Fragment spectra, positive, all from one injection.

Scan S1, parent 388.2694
strong (>30%): 111.044 [C6H7O2+] 177.164 [C13H21+] 275.201 [C18H27O2+] 293.211 [C18H29O3+ (loss of C2H9NO3)] 311.222 [C18H31O4+ (loss of C2H7NO2)]
medium (5-30%): 81.070 [C6H9+] 93.070 [C7H9+] 95.086 [C7H11+] 101.023 [C4H5O3+] 107.086 [C8H11+] 121.101 [C9H13+] 129.055 [C6H9O3+] 135.117 [C10H15+] 155.070 [C8H11O3+] 215.180 229.195 [C17H25+] 247.206 [C17H27O+] 257.190 [C18H25O+] 265.216 [C17H29O2+] 276.204 294.215 312.225
Annotation: Ion C20H38NO6+, likely [M+NH4]+ of C20H34O6; structure open. Estimated probability 0.98. Elutes at 6.5 min.

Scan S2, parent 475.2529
strong (>30%): 159.065 [C7H11O4+] 433.232
medium (5-30%): 57.034 [C3H5O+] 83.086 [C6H11+] 95.086 [C7H11+] 109.101 [C8H13+] 117.055 [C5H9O3+] 120.966 160.068 175.148 [C13H19+] 193.159 [C13H21O+] 221.154 [C14H21O2+] 257.175 [C14H25O4+] 295.190 [C17H27O4+] 313.274 [C19H37O3+] 355.212 [C19H31O6+] 397.222 [C21H33O7+ (loss of C2H6O3)] 415.226
weak (<5%): 81.070 [C6H9+] 97.101 [C7H13+] 119.086 [C9H11+] 133.101 [C10H13+]
Annotation: The ion is C23H39O10+. Another ion of the same compound would help confirm this. Estimated probability 0.94. Elutes at 6.5 min.

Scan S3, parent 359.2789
strong (>30%): 69.070 [C5H9+] 81.070 [C6H9+] 83.086 [C6H11+] 95.086 [C7H11+] 97.101 [C7H13+] 111.117 [C8H15+] 245.227 [C18H29+] 263.237 [C18H31O+ (loss of C2H8O4)]
medium (5-30%): 55.055 [C4H7+] 57.070 [C4H9+] 109.101 [C8H13+] 121.101 [C9H13+] 123.117 [C9H15+] 125.132 [C9H17+] 133.101 [C10H13+] 135.117 [C10H15+] 147.117 [C11H15+] 149.132 [C11H17+] 161.133 [C12H17+] 163.148 [C12H19+] 179.143 [C12H19O+] 193.159 [C13H21O+]
Annotation: Ion C20H39O5+, likely [M+H]+ of C20H38O5; structure open. Likely class: Fatty Acyls. Estimated probability 0.99. Elutes at 6.5 min.

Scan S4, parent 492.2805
strong (>30%): 159.065 [C7H11O4+]
medium (5-30%): 160.069 175.148 [C13H19+] 193.159 [C13H21O+] 221.154 [C14H21O2+] 257.175 [C14H25O4+] 295.190 [C17H27O4+] 355.212 [C19H31O6+] 397.222 [C21H33O7+ (loss of C2H9NO3)] 415.233 [C21H35O8+ (loss of C2H7NO2)]
weak (<5%): 57.034 [C3H5O+] 59.049 [C3H7O+] 83.086 89.060 95.086 [C7H11+] 97.101 109.101 [C8H13+] 117.055 119.086 133.101 151.148 416.236
Annotation: Ion C23H42NO10+, likely [M+NH4]+ of C23H38O10; structure open. Estimated probability 0.99. Elutes at 6.5 min.

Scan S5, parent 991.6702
strong (>30%): 104.107 [C5H14NO+] 184.073 [C5H15NO4P+] 496.340 [C24H51NO7P+]
medium (5-30%): 86.096 [C5H12N+] 478.329 [C24H49NO6P+] 497.343 991.671 [precursor]
weak (<5%): 105.110 125.000 185.077 313.274
Annotation: The ion is C48H101N2O14P2+. Likely class: Glycerophospholipids. Estimated probability 0.98. Elutes at 6.6 min.

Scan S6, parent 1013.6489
strong (>30%): 104.107 [C5H14NO+] 459.248 518.321 [C24H50NNaO7P+]
medium (5-30%): 86.096 [C5H12N+] 146.982 [C2H5NaO4P+] 313.273 460.251 519.325
weak (<5%): 105.110 1013.652 [precursor]
Annotation: The ion is C48H100N2NaO14P2+. Likely class: Glycerophospholipids. Estimated probability 0.99. Elutes at 6.6 min.

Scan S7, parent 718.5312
strong (>30%): 59.049 [C3H7O+] 89.060 [C4H9O2+] 101.096 [C6H13O+] 103.075 [C5H11O2+] 145.122 [C8H17O2+] 159.138 [C9H19O2+]
medium (5-30%): 55.055 [C4H7+] 57.070 [C4H9+] 83.086 [C6H11+] 86.096 87.044 [C4H7O2+] 87.081 [C5H11O+] 101.060 [C5H9O2+] 115.112 [C7H15O+] 117.091 [C6H13O2+] 131.107 [C7H15O2+] 133.086 [C6H13O3+] 142.123 147.102 [C7H15O3+] 184.073 189.149 [C10H21O3+] 203.164 [C11H23O3+]
Annotation: Ion C35H76NO13+, likely [M+NH4]+ of C35H72O13; structure open. Likely class: Organooxygen compounds. Estimated probability 0.95. Elutes at 6.6 min.

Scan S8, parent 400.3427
strong (>30%): 85.028 [C4H5O2+] 400.342 [precursor]
medium (5-30%): 60.081 [C3H10N+] 341.268 [C20H37O4+ (loss of C3H9N)]
weak (<5%): 86.032 144.102 239.237
Annotation: The ion is C23H46NO4+. Likely class: Fatty Acyls. Estimated probability 1.00. Elutes at 6.6 min.

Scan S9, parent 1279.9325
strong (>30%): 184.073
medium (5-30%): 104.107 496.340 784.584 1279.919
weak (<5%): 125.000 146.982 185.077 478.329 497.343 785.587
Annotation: Unknown. Elutes at 6.6 min.

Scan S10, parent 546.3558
strong (>30%): 104.107 [C5H14NO+] 184.073 [C5H15NO4P+]
medium (5-30%): 60.081 [C3H10N+] 86.096 [C5H12N+] 125.000 [C2H6O4P+] 546.356 [precursor]
weak (<5%): 105.110 185.077 528.345 [C28H51NO6P+ (loss of H2O)]
Annotation: [M+H]+ of LPC 20:3, C28H52NO7P (rule-based lipid annotation). Elutes at 6.6 min.

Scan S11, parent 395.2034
strong (>30%): 395.204 [precursor]
medium (5-30%): 237.146 [C12H22NaO3+] 313.201 [C17H29O5+ (loss of C2H3NaO2)] 335.183 [C17H28NaO5+ (loss of C2H4O2)] 336.186
weak (<5%): 59.049 67.054 [C5H7+] 69.070 81.070 [C6H9+] 83.086 85.065 95.086 [C7H11+] 109.101 [C8H13+] 121.101 135.117 159.065 [C7H11O4+] 161.132 [C12H17+] 179.143 181.047 238.149 279.232 314.204
Annotation: Ion C19H32NaO7+, likely [M+Na]+ of C19H32O7; structure open. Estimated probability 0.96. Elutes at 6.6 min.

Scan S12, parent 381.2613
strong (>30%): 381.261 [precursor]
medium (5-30%): 321.240 [C18H34NaO3+ (loss of C2H4O2)]
weak (<5%): 57.070 59.049 69.070 [C5H9+] 81.070 [C6H9+] 83.010 83.086 [C6H11+] 95.085 [C7H11+] 97.101 107.085 109.101 121.101 135.117 223.130 [C11H20NaO3+] 264.269 320.227 321.167 322.244
Annotation: Ion C20H38NaO5+, likely [M+Na]+ of C20H38O5; structure open. Likely class: Fatty Acyls. Estimated probability 0.98. Elutes at 6.6 min.

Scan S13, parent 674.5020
strong (>30%): 59.049 [C3H7O+] 89.060 [C4H9O2+] 103.075 [C5H11O2+] 159.138 [C9H19O2+]
medium (5-30%): 55.055 [C4H7+] 57.070 [C4H9+] 87.044 [C4H7O2+] 87.080 [C5H11O+] 101.060 [C5H9O2+] 101.096 [C6H13O+] 115.112 [C7H15O+] 131.107 [C7H15O2+] 133.086 [C6H13O3+] 142.123 145.122 [C8H17O2+] 147.102 [C7H15O3+] 203.164 [C11H23O3+] 217.180 [C12H25O3+]
weak (<5%): 83.085 [C6H11+] 117.091 [C6H13O2+] 173.154 [C10H21O2+] 189.149 [C10H21O3+]
Annotation: Ion C33H72NO12+, likely [M+NH4]+ of C33H68O12; structure open. Likely class: Organooxygen compounds. Estimated probability 0.92. Elutes at 6.6 min.

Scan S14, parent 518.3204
strong (>30%): 104.107 [C5H14NO+] 459.248 [C21H41NaO7P+ (loss of C3H9N)]
medium (5-30%): 86.096 [C5H12N+] 146.982 [C2H5NaO4P+] 313.274 [C19H37O3+] 460.252 518.322 [precursor]
weak (<5%): 105.110 159.065
Annotation: LPC 16:0, C24H50NO7P, [M+Na]+ (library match). Class: lysophosphatidylcholine. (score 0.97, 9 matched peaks). Elutes at 6.7 min.

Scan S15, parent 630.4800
strong (>30%): 59.049 [C3H7O+] 89.060 [C4H9O2+] 103.075 [C5H11O2+] 159.138 [C9H19O2+]
medium (5-30%): 55.055 [C4H7+] 57.070 [C4H9+] 87.044 [C4H7O2+] 87.080 [C5H11O+] 101.060 [C5H9O2+] 101.096 [C6H13O+] 104.107 115.112 [C7H15O+] 131.107 [C7H15O2+] 133.086 [C6H13O3+] 145.122 [C8H17O2+] 147.102 [C7H15O3+] 173.154 [C10H21O2+] 203.164 [C11H23O3+] 217.180 [C12H25O3+]
weak (<5%): 83.086 [C6H11+] 117.091 [C6H13O2+] 161.117
Annotation: Ion C31H68NO11+, likely [M+NH4]+ of C31H64O11; structure open. Likely class: Organooxygen compounds. Estimated probability 0.95. Elutes at 6.7 min.

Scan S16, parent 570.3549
strong (>30%): 104.107 [C5H14NO+] 184.073 [C5H15NO4P+]
medium (5-30%): 59.049 [C3H7O+] 60.081 [C3H10N+] 86.096 [C5H12N+] 125.000 [C2H6O4P+] 552.345 [C30H51NO6P+ (loss of H2O)] 570.356 [precursor]
weak (<5%): 89.060 105.110 159.065 185.077
Annotation: lysophosphatidylcholine; LPC 22:5; C30H52NO7P; [M+H]+. Elutes at 6.7 min.

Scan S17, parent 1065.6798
strong (>30%): 104.107 [C5H14NO+] 485.264 544.337
medium (5-30%): 86.096 [C5H12N+] 146.982 [C2H5NaO4P+] 339.289 486.267 545.341
weak (<5%): 105.110 1065.684 [precursor]
Annotation: The ion is C52H104N2NaO14P2+. Likely class: Glycerophospholipids. Estimated probability 0.99. Elutes at 6.7 min.

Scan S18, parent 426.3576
strong (>30%): 85.028 [C4H5O2+] 426.358 [precursor]
medium (5-30%): 60.081 [C3H10N+]
weak (<5%): 86.032 144.102 367.285
Annotation: The ion is C25H48NO4+. Likely class: Fatty Acyls. Estimated probability 1.00. Elutes at 6.7 min.

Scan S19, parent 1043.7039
strong (>30%): 104.107 [C5H14NO+] 184.073 [C5H15NO4P+] 522.355
medium (5-30%): 86.096 [C5H12N+] 504.345 [C26H51NO6P+] 523.359 1043.703 [precursor]
weak (<5%): 105.110 125.000 [C2H6O4P+] 185.077 505.348
Annotation: The ion is C52H105N2O14P2+. Likely class: Glycerophospholipids. Estimated probability 0.99. Elutes at 6.7 min.

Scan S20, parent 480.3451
strong (>30%): 86.096 [C5H12N+] 104.107 [C5H14NO+] 184.073 [C5H15NO4P+] 480.345 [precursor]
medium (5-30%): 60.081 [C3H10N+] 125.000 [C2H6O4P+] 181.026 [C5H10O5P+] 240.100 [C8H19NO5P+]
weak (<5%): 71.073 105.110 339.290
Annotation: The ion is C24H51NO6P+. Likely class: Glycerophospholipids. Estimated probability 1.00. Elutes at 6.8 min.

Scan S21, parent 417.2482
strong (>30%): 159.065 [C7H11O4+]
medium (5-30%): 57.034 [C3H5O+] 95.086 [C7H11+] 117.055 [C5H9O3+] 160.069 177.164 [C13H21+] 259.191 [C14H27O4+] 297.206 [C17H29O4+] 297.279 357.227 [C19H33O6+ (loss of C2H4O2)] 399.238 [C21H35O7+ (loss of H2O)]
weak (<5%): 81.070 83.086 97.101 109.101 121.101 [C9H13+] 135.117 187.148 195.174 [C13H23O+] 339.217 358.230 400.242
Annotation: Ion formula probably C21H37O8+. Estimated probability 0.88. Elutes at 6.8 min.

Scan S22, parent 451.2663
strong (>30%): 451.267 [precursor]
medium (5-30%): 335.219 [C18H32NaO4+]
weak (<5%): 159.065 [C7H11O4+] 336.223 391.246 [C21H36NaO5+ (loss of C2H4O2)] 392.249
Annotation: Ion C23H40NaO7+, likely [M+Na]+ of C23H40O7; structure open. Estimated probability 0.99. Elutes at 6.8 min.

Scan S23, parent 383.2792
strong (>30%): 81.070 [C6H9+] 95.086 [C7H11+] 121.101 [C9H13+] 319.263 [C21H35O2+ (loss of CH2O2 + H2O)] 329.247 [C22H33O2+ (loss of 3 H2O)] 347.258 [C22H35O3+ (loss of 2 H2O)] 365.269 [C22H37O4+ (loss of H2O)]
medium (5-30%): 67.054 [C5H7+] 93.070 [C7H9+] 107.086 [C8H11+] 109.101 [C8H13+] 119.086 [C9H11+] 131.086 [C10H11+] 135.117 [C10H15+] 145.101 [C11H13+] 149.133 [C11H17+] 235.169 [C15H23O2+] 249.185 [C16H25O2+] 311.237 [C22H31O+ (loss of H8O4)] 330.251 348.261 366.272
Annotation: The ion is C22H39O5+. Estimated probability 1.00. Elutes at 6.8 min.

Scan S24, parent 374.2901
strong (>30%): 279.232 [C18H31O2+ (loss of C2H9NO3)] 297.243 [C18H33O3+ (loss of C2H7NO2)]
medium (5-30%): 57.034 [C3H5O+] 67.054 [C5H7+] 81.070 [C6H9+] 95.086 [C7H11+] 97.101 [C7H13+] 109.101 [C8H13+] 121.101 [C9H13+] 123.117 [C9H15+] 135.117 [C10H15+] 159.065 [C7H11O4+] 207.175 243.211 [C18H27+] 261.221 [C18H29O+] 280.235 298.246
weak (<5%): 57.070 [C4H9+] 69.070 [C5H9+] 83.085 [C6H11+] 137.133 [C10H17+] 147.117 [C11H15+]
Annotation: Ion C20H40NO5+, likely [M+NH4]+ of C20H36O5; structure open. Estimated probability 0.98. Elutes at 6.9 min.

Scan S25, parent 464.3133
strong (>30%): 292.300 [C20H38N+] 310.310 [C20H40NO+] 446.303 [C23H45NO5P+ (loss of H2O)] 464.314 [precursor]
medium (5-30%): 59.049 [C3H7O+] 81.070 [C6H9+] 84.081 [C5H10N+] 95.086 [C7H11+] 155.010 [C3H8O5P+] 293.303 311.314 390.277 [C20H41NO4P+ (loss of C3H6O2)] 447.307
weak (<5%): 67.054 [C5H7+] 69.070 [C5H9+] 70.065 83.086 [C6H11+] 89.060 98.984 [H4O4P+] 109.101 [C8H13+] 142.026 173.021 [C3H10O6P+]
Annotation: Ion C23H47NO6P+, likely [M+H]+ of C23H46NO6P; structure open. Likely class: Glycerophospholipids. Estimated probability 0.97. Elutes at 6.9 min.
Ranked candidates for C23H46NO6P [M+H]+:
CCCCCC=CCC=CCCCCCCCCNCCOP(=O)(O)OCC(O)CO (in silico): 0.13
other: 0.87

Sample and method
Organism or sample type: Baboon
Mass spectrometer: Q Exactive
Study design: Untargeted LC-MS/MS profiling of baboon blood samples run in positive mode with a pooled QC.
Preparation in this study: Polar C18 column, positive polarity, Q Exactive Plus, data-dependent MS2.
This injection: material: blood; method: Polar C18, positive polarity, Q Exactive Plus, ddMS2
Project: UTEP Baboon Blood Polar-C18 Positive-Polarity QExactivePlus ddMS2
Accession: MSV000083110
